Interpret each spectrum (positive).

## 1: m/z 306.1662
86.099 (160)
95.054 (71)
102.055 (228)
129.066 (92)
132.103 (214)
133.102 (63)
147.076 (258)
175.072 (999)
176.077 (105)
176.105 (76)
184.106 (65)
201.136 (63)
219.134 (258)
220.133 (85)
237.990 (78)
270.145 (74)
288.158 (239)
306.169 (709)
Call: C12H24N3O6+; most likely C12H23N3O6 as [M+H]+. No structure assigned. Estimated probability 0.94. RT = 48 s.
Annotated peaks: 102.055 = C4H8NO2+ | 129.066 = C5H9N2O2+ | 132.103 = C6H14NO2+ | 133.102 = C10H13+ | 147.076 = C5H11N2O3+ | 175.072 = C6H11N2O4+ | 184.106 = C8H14N3O2+ | 219.134 = C9H19N2O4+ (C3H5NO2 lost) | 270.145 = C12H20N3O4+ (2 H2O lost) | 288.158 = C12H22N3O5+ (H2O lost) | 306.169 = C12H24N3O6+ (precursor)
Chance of each structure for C12H23N3O6 [M+H]+: Ser-Ser-Leu, CC(C)CC(NC(=O)C(CO)NC(=O)C(N)CO)C(=O)O, p=0.30 | Ser-Ser-Ile, CCC(C)C(NC(=O)C(CO)NC(=O)C(N)CO)C(=O)O, p=0.11 | something else, p=0.59

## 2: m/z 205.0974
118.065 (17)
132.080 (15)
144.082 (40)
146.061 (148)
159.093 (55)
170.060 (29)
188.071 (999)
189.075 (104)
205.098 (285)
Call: Level 2: Tryptophan | C11H12N2O2 | [M+H]+ | NC(Cc1c[nH]c2ccccc12)C(=O)O Ambiguous: O=C(O)CNCc1c[nH]c2ccccc12 fits too. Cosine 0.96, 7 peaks. RT = 63 s.
Annotated peaks: 118.065 = C8H8N+ (C3H5NO2 lost) | 132.080 = C9H10N+ (C2H3NO2 lost) | 144.082 = C10H10N+ (CH3NO2 lost) | 146.061 = C9H8NO+ (C2H5NO lost) | 159.093 = C10H11N2+ (CH2O2 lost) | 170.060 = C11H8NO+ (H2O + NH3 lost) | 188.071 = C11H10NO2+ (NH3 lost) | 205.098 = C11H13N2O2+ (precursor)

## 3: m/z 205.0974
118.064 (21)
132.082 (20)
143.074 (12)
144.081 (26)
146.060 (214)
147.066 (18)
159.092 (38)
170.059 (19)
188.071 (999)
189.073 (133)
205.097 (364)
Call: Neutral formula C11H12N2O2 ([M+H]+); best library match Tryptophan, SMILES NC(Cc1c[nH]c2ccccc12)C(=O)O. The isomer O=C(O)CNCc1c[nH]c2ccccc12 fits about as well. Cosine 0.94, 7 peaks. RT = 64 s.
Annotated peaks: 118.064 = C8H8N+ (C3H5NO2 lost) | 132.082 = C9H10N+ (C2H3NO2 lost) | 144.081 = C10H10N+ (CH3NO2 lost) | 146.060 = C9H8NO+ (C2H5NO lost) | 159.092 = C10H11N2+ (CH2O2 lost) | 170.059 = C11H8NO+ (H2O + NH3 lost) | 188.071 = C11H10NO2+ (NH3 lost) | 205.097 = C11H13N2O2+ (precursor)

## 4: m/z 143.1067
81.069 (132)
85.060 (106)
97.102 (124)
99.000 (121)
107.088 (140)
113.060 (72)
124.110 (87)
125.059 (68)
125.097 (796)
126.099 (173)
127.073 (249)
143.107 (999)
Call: C8H15O2+; most likely C8H14O2 as [M+H]+. No structure assigned. Estimated probability 0.98. RT = 73 s.
Annotated peaks: 81.069 = C6H9+ (C2H6O2 lost) | 97.102 = C7H13+ (CH2O2 lost) | 113.060 = C6H9O2+ (C2H6 lost) | 125.097 = C8H13O+ (H2O lost) | 143.107 = C8H15O2+ (precursor)
Chance of each structure for C8H14O2 [M+H]+: CCCC1CCCC(=O)O1, p=0.39 | 3-methylidenecycloheptane-1,2-diol, C=C1CCCCC(O)C1O, p=0.10 | 3-ethyl-6-methyl-2,5-dioxabicyclo[2.2.1]heptane, CCC1OC2CC1OC2C, p=0.04 | gamma-Octanolactone, CCCCC1CCC(=O)O1, p=0.03 | something else, p=0.44

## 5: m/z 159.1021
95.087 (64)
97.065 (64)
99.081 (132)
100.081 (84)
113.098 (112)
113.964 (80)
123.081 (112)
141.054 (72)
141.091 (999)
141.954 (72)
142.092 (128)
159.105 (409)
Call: C8H15O3+; most likely C8H14O3 as [M+H]+. No structure assigned. Estimated probability 0.84. RT = 93 s.
Annotated peaks: 95.087 = C7H11+ (CH2O2 + H2O lost) | 97.065 = C6H9O+ (C2H6O2 lost) | 99.081 = C6H11O+ (C2H4O2 lost) | 113.098 = C7H13O+ (CH2O2 lost) | 123.081 = C8H11O+ (2 H2O lost) | 141.091 = C8H13O2+ (H2O lost)

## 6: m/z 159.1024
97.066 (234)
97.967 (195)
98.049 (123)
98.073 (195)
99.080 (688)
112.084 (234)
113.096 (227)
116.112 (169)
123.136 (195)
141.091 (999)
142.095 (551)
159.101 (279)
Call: C8H15O3+; most likely C8H14O3 as [M+H]+. No structure assigned. Estimated probability 0.95. RT = 95 s.
Annotated peaks: 97.066 = C6H9O+ (C2H6O2 lost) | 99.080 = C6H11O+ (C2H4O2 lost) | 113.096 = C7H13O+ (CH2O2 lost) | 141.091 = C8H13O2+ (H2O lost) | 159.101 = C8H15O3+ (precursor)

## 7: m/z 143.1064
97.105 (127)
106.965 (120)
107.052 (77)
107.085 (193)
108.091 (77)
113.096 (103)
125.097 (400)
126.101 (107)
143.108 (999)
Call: C8H15O2+; most likely C8H14O2 as [M+H]+. No structure assigned. Estimated probability 0.91. RT = 95 s.
Annotated peaks: 107.085 = C8H11+ (2 H2O lost) | 113.096 = C7H13O+ (CH2O lost) | 125.097 = C8H13O+ (H2O lost) | 143.108 = C8H15O2+ (precursor)
Chance of each structure for C8H14O2 [M+H]+: CCCC1CCCC(=O)O1, p=0.21 | 2-hydroxy-2,5,5-trimethylcyclopentan-1-one, CC1(C)CCC(C)(O)C1=O, p=0.04 | gamma-Octanolactone, CCCCC1CCC(=O)O1, p=0.03 | 3,6-Octanedione, CCC(=O)CCC(=O)CC, p=0.03 | something else, p=0.69

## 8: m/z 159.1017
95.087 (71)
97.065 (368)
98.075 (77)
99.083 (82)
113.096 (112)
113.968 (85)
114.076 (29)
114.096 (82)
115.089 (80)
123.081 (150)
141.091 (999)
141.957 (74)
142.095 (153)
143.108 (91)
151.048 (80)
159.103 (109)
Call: C8H15O3+; most likely C8H14O3 as [M+H]+. No structure assigned. Estimated probability 0.96. RT = 101 s.
Annotated peaks: 95.087 = C7H11+ (CH2O2 + H2O lost) | 97.065 = C6H9O+ (C2H6O2 lost) | 113.096 = C7H13O+ (CH2O2 lost) | 123.081 = C8H11O+ (2 H2O lost) | 141.091 = C8H13O2+ (H2O lost) | 159.103 = C8H15O3+ (precursor)
Chance of each structure for C8H14O3 [M+H]+: 7-keto-n-caprylic acid, CC(=O)CCCCCC(=O)O, p=0.10 | something else, p=0.90

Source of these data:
Organism or sample type: Homo sapiens
MS platform: maXis
Preparation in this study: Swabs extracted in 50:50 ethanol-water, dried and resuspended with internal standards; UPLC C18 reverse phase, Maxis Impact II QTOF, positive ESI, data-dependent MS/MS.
Clinical group: healthy
Time: Week 11
Material: skin swab, lower back
Method: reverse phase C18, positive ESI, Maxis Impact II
Study: Lululemon clothes study
Repository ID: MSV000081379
